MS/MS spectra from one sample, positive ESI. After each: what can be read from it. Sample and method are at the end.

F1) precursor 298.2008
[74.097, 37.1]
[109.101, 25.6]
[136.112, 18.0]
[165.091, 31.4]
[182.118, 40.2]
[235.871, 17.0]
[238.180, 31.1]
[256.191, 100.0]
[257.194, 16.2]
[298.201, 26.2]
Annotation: Composition C16H28NO4+; not identified further. Eluted at 244 s.
Peak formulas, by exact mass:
- m/z 74.097 C4H12N+
- m/z 109.101 C8H13+
- m/z 136.112 C9H14N+
- m/z 165.091 C10H13O2+
- m/z 182.118 C10H16NO2+
- m/z 238.180 C14H24NO2+ (loss of C2H4O2)
- m/z 256.191 C14H26NO3+ (loss of C2H2O)
- m/z 298.201 precursor

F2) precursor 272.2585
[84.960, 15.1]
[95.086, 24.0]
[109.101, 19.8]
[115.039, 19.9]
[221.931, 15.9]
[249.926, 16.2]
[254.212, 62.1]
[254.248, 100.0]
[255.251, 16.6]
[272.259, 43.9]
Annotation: Composition C16H34NO2+; not identified further. Eluted at 251 s.
Peak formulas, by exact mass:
- m/z 95.086 C7H11+
- m/z 109.101 C8H13+
- m/z 254.248 C16H32NO+ (loss of H2O)
- m/z 272.259 precursor

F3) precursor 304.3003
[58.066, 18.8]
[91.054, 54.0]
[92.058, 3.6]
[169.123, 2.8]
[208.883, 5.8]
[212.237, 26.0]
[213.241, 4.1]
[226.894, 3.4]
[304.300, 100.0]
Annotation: [M]+ of C21H38N: Benzododecinium, CCCCCCCCCCCC[N+](C)(C)Cc1ccccc1, or an isomer much like it. Class: Benzene and substituted derivatives. Eluted at 253 s.
Chance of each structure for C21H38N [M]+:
- Benzododecinium, CCCCCCCCCCCC[N+](C)(C)Cc1ccccc1 (0.95)
- none of these (0.05)
Peak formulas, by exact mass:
- m/z 58.066 C3H8N+
- m/z 91.054 C7H7+
- m/z 212.237 C14H30N+ (loss of C7H8)
- m/z 304.300 precursor

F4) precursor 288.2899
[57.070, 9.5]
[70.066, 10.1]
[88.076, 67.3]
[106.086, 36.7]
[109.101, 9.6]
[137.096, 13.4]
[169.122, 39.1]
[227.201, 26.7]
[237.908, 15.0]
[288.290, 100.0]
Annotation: Composition C17H38NO2+; not identified further. Eluted at 254 s.
Peak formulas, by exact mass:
- m/z 57.070 C4H9+
- m/z 109.101 C8H13+
- m/z 288.290 precursor

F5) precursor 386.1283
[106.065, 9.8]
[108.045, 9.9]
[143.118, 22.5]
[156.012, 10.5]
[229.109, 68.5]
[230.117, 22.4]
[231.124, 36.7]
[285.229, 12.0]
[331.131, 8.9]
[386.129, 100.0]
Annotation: C18H20N5O3S+; most likely C18H19N5O3S as [M+H]+. No structure assigned. Eluted at 261 s.
Peak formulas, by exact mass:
- m/z 106.065 C7H8N+
- m/z 108.045 C6H6NO+
- m/z 156.012 C6H6NO2S+
- m/z 229.109 C12H13N4O+
- m/z 231.124 C12H15N4O+
- m/z 386.129 precursor

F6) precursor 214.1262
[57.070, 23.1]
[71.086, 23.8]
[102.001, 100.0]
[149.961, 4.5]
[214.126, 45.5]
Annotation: C11H19NOS, seen as [M+H]+; assigned to Octhilinone, CCCCCCCCn1sccc1=O. Eluted at 267 s.
Chance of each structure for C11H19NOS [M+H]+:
- Octhilinone, CCCCCCCCn1sccc1=O (0.93)
- none of these (0.07)
Peak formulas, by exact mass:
- m/z 57.070 C4H9+ (*CCCC)
- m/z 71.086 C5H11+ (*CCCCC)
- m/z 102.001 C3H4NOS+
- m/z 214.126 precursor

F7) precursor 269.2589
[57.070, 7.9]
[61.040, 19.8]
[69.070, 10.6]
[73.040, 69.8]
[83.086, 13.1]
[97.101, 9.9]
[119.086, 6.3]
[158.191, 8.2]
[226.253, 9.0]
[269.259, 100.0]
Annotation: C16H33N2O+; most likely C16H32N2O as [M+H]+. No structure assigned. Eluted at 272 s.
Peak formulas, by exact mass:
- m/z 57.070 C4H9+
- m/z 69.070 C5H9+
- m/z 73.040 C2H5N2O+
- m/z 83.086 C6H11+
- m/z 97.101 C7H13+
- m/z 119.086 C9H11+
- m/z 158.191 C10H24N+
- m/z 226.253 C15H32N+ (loss of HNCO)
- m/z 269.259 precursor

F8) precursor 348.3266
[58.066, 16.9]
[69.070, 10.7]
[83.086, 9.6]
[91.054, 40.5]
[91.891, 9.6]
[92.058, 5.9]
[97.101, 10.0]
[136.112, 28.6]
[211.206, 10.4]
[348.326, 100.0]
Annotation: Composition C23H42NO+; not identified further. Class: Benzene and substituted derivatives. Eluted at 274 s.
Peak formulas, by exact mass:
- m/z 58.066 C3H8N+
- m/z 69.070 C5H9+
- m/z 83.086 C6H11+
- m/z 91.054 C7H7+
- m/z 97.101 C7H13+
- m/z 136.112 C9H14N+
- m/z 211.206 C14H27O+
- m/z 348.326 precursor

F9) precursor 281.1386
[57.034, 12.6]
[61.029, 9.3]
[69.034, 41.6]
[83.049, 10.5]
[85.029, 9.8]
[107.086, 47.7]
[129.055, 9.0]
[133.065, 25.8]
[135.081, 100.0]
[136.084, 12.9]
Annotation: Composition C15H21O5+; not identified further. Eluted at 277 s.
Peak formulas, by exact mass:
- m/z 57.034 C3H5O+
- m/z 61.029 C2H5O2+
- m/z 69.034 C4H5O+
- m/z 83.049 C5H7O+
- m/z 85.029 C4H5O2+
- m/z 107.086 C8H11+
- m/z 129.055 C6H9O3+
- m/z 133.065 C9H9O+
- m/z 135.081 C9H11O+

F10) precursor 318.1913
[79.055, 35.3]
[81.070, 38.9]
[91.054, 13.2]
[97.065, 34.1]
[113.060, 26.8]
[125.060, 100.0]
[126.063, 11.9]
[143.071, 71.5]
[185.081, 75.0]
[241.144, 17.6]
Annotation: C15H28NO6+; most likely C15H24O6 as [M+NH4]+. No structure assigned. Eluted at 280 s.
Peak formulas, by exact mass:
- m/z 79.055 C6H7+
- m/z 81.070 C6H9+
- m/z 91.054 C7H7+
- m/z 97.065 C6H9O+
- m/z 113.060 C6H9O2+
- m/z 125.060 C7H9O2+
- m/z 143.071 C7H11O3+
- m/z 185.081 C9H13O4+
- m/z 241.144 C13H21O4+ (loss of C2H7NO2)

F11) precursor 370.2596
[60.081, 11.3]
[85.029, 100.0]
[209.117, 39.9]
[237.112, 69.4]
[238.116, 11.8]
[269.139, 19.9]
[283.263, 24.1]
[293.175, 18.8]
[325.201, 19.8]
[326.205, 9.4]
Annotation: [M+H]+ of CAR 13:2;O, C20H35NO5 (rule-based lipid annotation). Eluted at 285 s.
Peak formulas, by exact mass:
- m/z 60.081 C3H10N+
- m/z 85.029 C4H5O2+
- m/z 209.117 C12H17O3+
- m/z 269.139 C14H21O5+
- m/z 283.263 C18H35O2+ (loss of C2HNO3)
- m/z 293.175 C17H25O4+ (loss of C3H11NO)
- m/z 325.201 C18H29O5+ (loss of C2H7N)

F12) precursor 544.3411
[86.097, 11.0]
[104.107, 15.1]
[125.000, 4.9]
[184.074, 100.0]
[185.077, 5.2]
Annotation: Fragments are those of a lysophosphatidylcholine. Mass fits LPC 20:4, C28H50NO7P, as [M+H]+. Eluted at 288 s.
Peak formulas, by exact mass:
- m/z 86.097 C5H12N+
- m/z 104.107 C5H14NO+
- m/z 125.000 C2H6O4P+
- m/z 184.074 C5H15NO4P+

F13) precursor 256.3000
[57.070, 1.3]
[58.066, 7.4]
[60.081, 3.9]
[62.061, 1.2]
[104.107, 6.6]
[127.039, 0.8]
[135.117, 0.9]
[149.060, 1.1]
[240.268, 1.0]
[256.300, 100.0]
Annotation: Composition C17H38N+; not identified further. Eluted at 290 s.
Peak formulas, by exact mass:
- m/z 57.070 C4H9+
- m/z 58.066 C3H8N+
- m/z 60.081 C3H10N+
- m/z 240.268 C16H34N+ (loss of CH4)
- m/z 256.300 precursor

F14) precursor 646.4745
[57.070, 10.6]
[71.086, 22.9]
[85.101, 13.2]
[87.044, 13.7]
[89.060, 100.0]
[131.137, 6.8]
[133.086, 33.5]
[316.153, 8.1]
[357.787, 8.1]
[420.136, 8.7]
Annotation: C31H68NO12+; most likely C31H64O12 as [M+NH4]+. No structure assigned. Class: Organooxygen compounds. Eluted at 292 s.
Chance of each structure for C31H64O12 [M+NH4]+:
- CCCCCCCCCOCCOCCOCCOCCOCCOCCOCCOCCOCCOCCOCCO (0.45)
- none of these (0.55)
Peak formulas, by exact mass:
- m/z 57.070 C4H9+
- m/z 71.086 C5H11+
- m/z 85.101 C6H13+
- m/z 87.044 C4H7O2+
- m/z 89.060 C4H9O2+
- m/z 133.086 C6H13O3+

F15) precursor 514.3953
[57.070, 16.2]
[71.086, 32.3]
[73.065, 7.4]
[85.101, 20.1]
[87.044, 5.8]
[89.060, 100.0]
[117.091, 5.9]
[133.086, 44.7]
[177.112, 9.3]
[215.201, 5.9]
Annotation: C25H56NO9+; most likely C25H52O9 as [M+NH4]+. No structure assigned. Class: Organooxygen compounds. Eluted at 293 s.
Chance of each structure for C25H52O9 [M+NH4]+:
- CCCCCCCCCOCCOCCOCCOCCOCCOCCOCCOCCO (0.46)
- CC(C)CCCCCCOCCOCCOCCOCCOCCOCCOCCOCCO (in silico) (0.03)
- none of these (0.51)
Peak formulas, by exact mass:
- m/z 57.070 C4H9+
- m/z 71.086 C5H11+
- m/z 73.065 C4H9O+
- m/z 85.101 C6H13+
- m/z 87.044 C4H7O2+
- m/z 89.060 C4H9O2+
- m/z 117.091 C6H13O2+
- m/z 133.086 C6H13O3+
- m/z 177.112 C8H17O4+
- m/z 215.201 C13H27O2+

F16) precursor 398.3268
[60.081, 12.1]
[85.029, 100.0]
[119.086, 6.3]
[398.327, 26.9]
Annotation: Lipid: CAR 16:1 (C23H43NO4, [M+H]+). The chain is known only by its carbons and double bonds. Eluted at 295 s.
Peak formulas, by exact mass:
- m/z 60.081 C3H10N+
- m/z 85.029 C4H5O2+
- m/z 119.086 C9H11+
- m/z 398.327 precursor

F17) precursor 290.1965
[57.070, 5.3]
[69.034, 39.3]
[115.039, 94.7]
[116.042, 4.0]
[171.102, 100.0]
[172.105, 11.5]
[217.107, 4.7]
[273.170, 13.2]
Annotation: Composition C14H28NO5+; not identified further. Eluted at 295 s.
Peak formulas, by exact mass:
- m/z 57.070 C4H9+
- m/z 69.034 C4H5O+
- m/z 115.039 C5H7O3+
- m/z 171.102 C9H15O3+
- m/z 217.107 C10H17O5+ (loss of C4H11N)
- m/z 273.170 C14H25O5+ (loss of NH3)

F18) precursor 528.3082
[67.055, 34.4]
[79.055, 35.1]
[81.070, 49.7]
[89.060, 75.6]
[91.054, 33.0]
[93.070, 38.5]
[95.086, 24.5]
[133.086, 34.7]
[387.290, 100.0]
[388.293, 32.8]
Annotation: lysophosphatidylethanolamine; LPE 22:5; C27H46NO7P; [M+H]+. Double-bond position and branching are not determined. Eluted at 298 s.
Peak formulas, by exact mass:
- m/z 67.055 C5H7+
- m/z 79.055 C6H7+
- m/z 81.070 C6H9+
- m/z 91.054 C7H7+
- m/z 93.070 C7H9+
- m/z 95.086 C7H11+
- m/z 387.290 C25H39O3+

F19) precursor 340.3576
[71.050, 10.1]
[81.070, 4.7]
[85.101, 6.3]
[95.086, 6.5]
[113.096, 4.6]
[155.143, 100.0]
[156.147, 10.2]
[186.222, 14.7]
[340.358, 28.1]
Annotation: Composition C22H46NO+; not identified further. Eluted at 302 s.
Peak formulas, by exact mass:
- m/z 71.050 C4H7O+
- m/z 81.070 C6H9+
- m/z 85.101 C6H13+
- m/z 95.086 C7H11+
- m/z 113.096 C7H13O+
- m/z 155.143 C10H19O+
- m/z 186.222 C12H28N+
- m/z 340.358 precursor

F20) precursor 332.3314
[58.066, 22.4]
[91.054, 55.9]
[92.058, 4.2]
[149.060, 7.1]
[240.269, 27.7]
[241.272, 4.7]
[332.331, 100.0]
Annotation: [M]+ of C23H42N: Benzyl-dimethyl-tetradecylammonium, CCCCCCCCCCCCCC[N+](C)(C)Cc1ccccc1, or an isomer much like it. Class: Benzene and substituted derivatives. Eluted at 303 s.
Chance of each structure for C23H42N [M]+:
- Benzyl-dimethyl-tetradecylammonium, CCCCCCCCCCCCCC[N+](C)(C)Cc1ccccc1 (0.97)
- none of these (0.03)
Peak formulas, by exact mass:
- m/z 58.066 C3H8N+
- m/z 91.054 C7H7+
- m/z 240.269 C16H34N+ (loss of C7H8)
- m/z 332.331 precursor

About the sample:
Source: Mus musculus
Mass spectrometer: Q Exactive
Method: C18 positive mode DDA Q Exactive
Title: Maternal Infant Mouse Antibiotics
Keywords: antibiotics, milk
